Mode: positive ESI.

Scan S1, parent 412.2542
1. 89.062 24
2. 174.114 69 C8H16NO3+
3. 212.154 24
4. 218.139 76 C10H20NO4+
5. 262.167 100 C12H24NO5+
6. 306.188 58 C14H28NO6+
7. 306.213 39
8. 368.228 31 C16H34NO8+
9. 398.236 63 C17H36NO9+
10. 412.249 39 C18H38NO9+ precursor
-> The ion is C18H38NO9+. This ion alone may not settle the call. Estimated probability 0.92. tR 2.4 min.

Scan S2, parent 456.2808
1. 174.109 24
2. 203.133 14
3. 218.140 53 C10H20NO4+
4. 262.166 100 C12H24NO5+
5. 306.191 83 C14H28NO6+
6. 350.210 21
7. 409.334 13
8. 412.241 13
9. 439.273 15
10. 442.265 25 C19H40NO10+
-> The ion is C20H42NO10+. This ion alone may not settle the call. Estimated probability 0.91. tR 2.6 min.

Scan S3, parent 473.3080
1. 218.139 73 C10H20NO4+
2. 262.164 46
3. 306.192 19
4. 350.218 44
5. 352.222 14
6. 429.234 42
7. 438.275 16
8. 439.507 11
9. 456.280 100 C20H42NO10+
10. 457.284 34
-> The ion is C20H45N2O10+. This ion alone may not settle the call. Estimated probability 0.96. tR 2.6 min.

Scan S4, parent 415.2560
1. 89.061 22 C4H9O2+
2. 133.086 43 C6H13O3+
3. 177.111 28 C8H17O4+
4. 178.115 5
5. 221.137 14 C10H21O5+
6. 265.168 6
7. 283.179 5
8. 327.200 6 C14H31O8+
9. 371.227 16 C16H35O9+
10. 415.255 100 C18H39O10+ precursor
-> [M+H]+ of C18H38O10. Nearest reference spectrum Nonaethylene glycol, OCCOCCOCCOCCOCCOCCOCCOCCOCCO; the fit is partial, so an isomer is as likely. Belongs to Organic oxygen compounds > Organooxygen compounds. tR 2.6 min.

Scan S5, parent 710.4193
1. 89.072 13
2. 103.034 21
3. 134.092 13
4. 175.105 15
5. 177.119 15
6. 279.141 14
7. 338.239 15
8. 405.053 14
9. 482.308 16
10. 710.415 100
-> No confident match or formula. tR 3.1 min.

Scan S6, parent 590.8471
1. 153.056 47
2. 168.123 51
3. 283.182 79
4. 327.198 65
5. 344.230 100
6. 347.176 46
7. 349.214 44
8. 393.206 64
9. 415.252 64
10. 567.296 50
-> Unassigned. tR 3.4 min.

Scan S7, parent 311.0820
1. 92.050 12 C6H6N+
2. 108.045 10 C6H6NO+
3. 156.019 8
4. 156.076 30 C6H10N3O2+
5. 239.142 9
6. 243.097 10
7. 278.135 8
8. 292.153 11
9. 293.064 9
10. 311.081 100 C12H15N4O4S+ precursor
-> [M+H]+ of C12H14N4O4S: Sulfadimethoxine, COc1cc(NS(=O)(=O)c2ccc(N)cc2)nc(OC)n1, or an isomer much like it. Likely class: Benzene and substituted derivatives. Estimated probability 0.95. tR 3.5 min.
Ranked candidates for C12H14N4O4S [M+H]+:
- 44% Sulfadimethoxine, COc1cc(NS(=O)(=O)c2ccc(N)cc2)nc(OC)n1
- 10% Sulfadoxine, COc1ncnc(NS(=O)(=O)c2ccc(N)cc2)c1OC
- 7% sulphamoprine, COc1cc(OC)nc(NS(=O)(=O)c2ccc(N)cc2)n1
- 39% other

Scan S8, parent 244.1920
1. 81.069 12 C6H9+
2. 95.086 15 C7H11+
3. 111.082 14 C7H11O+
4. 163.152 6
5. 173.063 15
6. 180.180 27
7. 199.781 6
8. 226.180 100 C13H24NO2+
9. 227.162 8
10. 227.183 9
-> Tentative: N-Undecanoylglycine (C13H25NO3, [M+H]+), CCCCCCCCCCC(=O)NCC(=O)O, or a close isomer. Chain, branch and double-bond positions are not determined. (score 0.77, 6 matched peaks). tR 4.1 min.

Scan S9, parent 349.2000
1. 104.078 40
2. 145.102 29 C11H13+
3. 152.937 31
4. 261.149 28 C16H21O3+
5. 271.169 35 C18H23O2+
6. 285.183 56 C19H25O2+
7. 297.189 29
8. 303.193 43 C19H27O3+
9. 332.201 44
10. 349.200 100 C20H29O5+ precursor
-> The ion is C20H29O5+. Estimated probability 0.98. tR 4.6 min.

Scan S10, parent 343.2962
1. 183.171 1
2. 240.232 100 C15H30NO+
3. 240.272 2
4. 241.236 16
5. 343.296 22 C19H39N2O3+ precursor
-> The ion is C19H39N2O3+. Likely class: Carboxylic acids and derivatives. Estimated probability 0.98. tR 4.6 min.

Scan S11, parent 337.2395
1. 109.102 22 C8H13+
2. 193.123 20 C12H17O2+
3. 245.227 100 C18H29+
4. 255.211 31 C19H27+
5. 273.222 63 C19H29O+
6. 274.223 38
7. 291.231 46 C19H31O2+
8. 301.215 70 C20H29O2+
9. 319.227 58 C20H31O3+
10. 337.238 70 C20H33O4+ precursor
-> Likely formula C20H32O4 ([M+H]+, ion C20H33O4+). Estimated probability 0.96. tR 4.8 min.

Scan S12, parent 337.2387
1. 109.102 44 C8H13+
2. 245.226 28 C18H29+
3. 255.210 25 C19H27+
4. 271.198 17
5. 273.213 21
6. 301.214 53 C20H29O2+
7. 319.227 100 C20H31O3+
8. 320.229 18
9. 335.221 41
10. 337.236 37 C20H33O4+ precursor
-> The ion is C20H33O4+. Estimated probability 0.99. tR 5.4 min.

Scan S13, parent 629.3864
1. 187.111 17 C13H15O+
2. 188.112 2
3. 199.110 2
4. 269.191 3
5. 270.188 1
6. 315.195 100 C20H27O3+
7. 316.200 21
8. 317.201 4
9. 319.225 6 C20H31O3+
10. 356.218 1
-> The ion is C40H53O6+. Likely class: Prenol lipids. Estimated probability 0.96. tR 5.7 min.

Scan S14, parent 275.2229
1. 77.048 3
2. 95.087 9 C7H11+
3. 109.103 3
4. 183.175 100 C12H23O+
5. 184.177 12
6. 201.186 8 C12H25O2+
7. 202.190 3
8. 257.211 83 C15H29O3+
9. 258.214 20
10. 275.222 4 C15H31O4+ precursor
-> [M+H]+ of MG 12:0, C15H30O4. Estimated probability 0.91. tR 5.7 min.

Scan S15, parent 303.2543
1. 95.086 9 C7H11+
2. 109.101 9 C8H13+
3. 159.116 4
4. 211.205 65 C14H27O+
5. 212.207 7
6. 229.217 6 C14H29O2+
7. 256.211 5
8. 285.241 100 C17H33O3+
9. 286.246 20
10. 301.211 7
-> Tentative: MG 14:0 (C17H34O4, [M+H]+). Compound class: monoacylglycerol. tR 6.6 min.

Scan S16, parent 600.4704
1. 127.152 3
2. 133.088 18
3. 177.111 4 C8H17O4+
4. 371.216 3
5. 415.256 34 C18H39O10+
6. 416.256 5
7. 583.438 5 C30H63O10+
8. 597.391 19
9. 598.384 6
10. 600.468 100 C30H66NO10+ precursor
-> The ion is C30H66NO10+. Estimated probability 0.91. tR 6.6 min.

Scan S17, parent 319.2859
1. 85.101 6 C6H13+
2. 89.060 42
3. 90.064 7
4. 99.118 9 C7H15+
5. 113.136 4
6. 133.086 36
7. 151.098 100 C6H15O4+
8. 152.101 5
9. 257.252 5
10. 319.284 54 C18H39O4+ precursor
-> [M+H]+ of Triethylene Glycol Monododecyl Ether (C18H38O4); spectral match. CCCCCCCCCCCCOCCOCCOCCO Branching and double-bond position are not determined by this spectrum. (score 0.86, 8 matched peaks). tR 6.7 min.

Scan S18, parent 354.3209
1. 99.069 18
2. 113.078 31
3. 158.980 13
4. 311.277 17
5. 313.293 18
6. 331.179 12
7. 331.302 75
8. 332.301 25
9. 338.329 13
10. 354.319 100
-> Not annotated. tR 7.1 min.

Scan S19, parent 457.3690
1. 201.163 13 C15H21+
2. 203.180 12 C15H23+
3. 221.191 10 C15H25O+
4. 233.190 9 C16H25O+
5. 235.169 11 C15H23O2+
6. 249.187 11 C16H25O2+
7. 421.350 9 C30H45O+
8. 439.359 68 C30H47O2+
9. 440.363 26
10. 457.368 100 C30H49O3+ precursor
-> The ion is C30H49O3+. Estimated probability 1.00. tR 7.3 min.

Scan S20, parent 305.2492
1. 95.087 6 C7H11+
2. 109.103 4
3. 125.135 6
4. 135.117 5 C10H15+
5. 177.165 7 C13H21+
6. 189.162 3 C14H21+
7. 259.241 68 C19H31+
8. 260.247 15
9. 287.239 7 C20H31O+
10. 305.246 100 C20H33O2+ precursor
-> The ion is C20H33O2+. Estimated probability 1.00. tR 7.3 min.

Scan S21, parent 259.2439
1. 97.103 7
2. 109.102 5 C8H13+
3. 135.119 4
4. 149.134 6 C11H17+
5. 163.151 8
6. 164.151 4
7. 177.164 16 C13H21+
8. 189.165 7 C14H21+
9. 203.180 6 C15H23+
10. 259.244 100 C19H31+ precursor
-> The ion is C19H31+. Estimated probability 0.99. tR 7.3 min.

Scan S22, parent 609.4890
1. 125.130 3
2. 135.115 4
3. 177.167 3
4. 259.242 100 C19H31+
5. 260.245 24
6. 287.237 6 C20H31O+
7. 305.246 48 C20H33O2+
8. 306.250 8
9. 346.270 4
10. 606.400 3
-> The ion is C40H65O4+. Estimated probability 0.95. tR 7.4 min.
Ranked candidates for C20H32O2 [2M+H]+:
- 30% 8(14)-Abietenic acid, CC(C)C1C=C2CCC3C(C)(C(=O)O)CCCC3(C)C2CC1
- 11% Dihydroisopimaric acid, CCC1(C)CCC2C(=CCC3C(C)(C(=O)O)CCCC23C)C1
- 7% CC(C)C1CCC2(C)C(CCC3C4(C)CCCC32OC4=O)C1
- 52% other

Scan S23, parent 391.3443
1. 89.063 14
2. 99.122 4
3. 133.088 24
4. 151.100 10
5. 177.111 12
6. 195.125 55 C8H19O5+
7. 196.125 11
8. 197.226 11 C14H29+
9. 347.315 4 C20H43O4+
10. 391.341 100 C22H47O5+ precursor
-> Likely formula C22H46O5 ([M+H]+, ion C22H47O5+). Likely class: Organooxygen compounds. Estimated probability 0.95. tR 7.4 min.
Ranked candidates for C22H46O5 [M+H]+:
- 48% 2-[2-[2-(2-tetradecoxyethoxy)ethoxy]ethoxy]ethanol, CCCCCCCCCCCCCCOCCOCCOCCOCCO
- 52% other

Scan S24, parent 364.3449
1. 89.061 34
2. 133.085 33
3. 149.020 9
4. 151.097 72 C6H15O4+
5. 259.242 43
6. 303.288 14 C18H39O3+
7. 343.186 10
8. 347.314 100 C20H43O4+
9. 348.319 11
10. 348.358 10
-> Likely formula C20H42O4 ([M+NH4]+, ion C20H46NO4+). Estimated probability 0.93. tR 7.4 min.
Ranked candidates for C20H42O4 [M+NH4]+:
- 47% 2-[2-(2-tetradecoxyethoxy)ethoxy]ethanol, CCCCCCCCCCCCCCOCCOCCOCCO
- 53% other

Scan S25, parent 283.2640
1. 109.102 15 C8H13+
2. 115.076 14 C6H11O2+
3. 139.114 25
4. 153.131 14
5. 185.151 12
6. 191.181 11
7. 213.180 12
8. 247.244 43 C18H31+
9. 265.253 100 C18H33O+
10. 266.254 22
-> The ion is C18H35O2+. Estimated probability 0.99. tR 7.8 min.

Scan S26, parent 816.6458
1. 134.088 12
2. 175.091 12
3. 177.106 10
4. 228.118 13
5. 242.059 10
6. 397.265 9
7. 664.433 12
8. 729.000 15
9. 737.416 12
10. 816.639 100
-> [M+H]+ of PC 38:1, C46H90NO8P (rule-based lipid annotation). tR 8.4 min.

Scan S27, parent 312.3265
1. 85.102 100 C6H13+
2. 99.118 58 C7H15+
3. 113.133 69 C8H17+
4. 127.148 60 C9H19+
5. 139.049 17
6. 141.164 60 C10H21+
7. 155.181 42
8. 169.196 43 C12H25+
9. 197.227 18 C14H29+
10. 253.289 28 C18H37+
-> The ion is C20H42NO+. Estimated probability 0.98. tR 8.6 min.

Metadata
Source: Homo sapiens
Instrument: maXis
Preparation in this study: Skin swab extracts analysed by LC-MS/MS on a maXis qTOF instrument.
Material: skin swab extract
Dataset: skin swabs
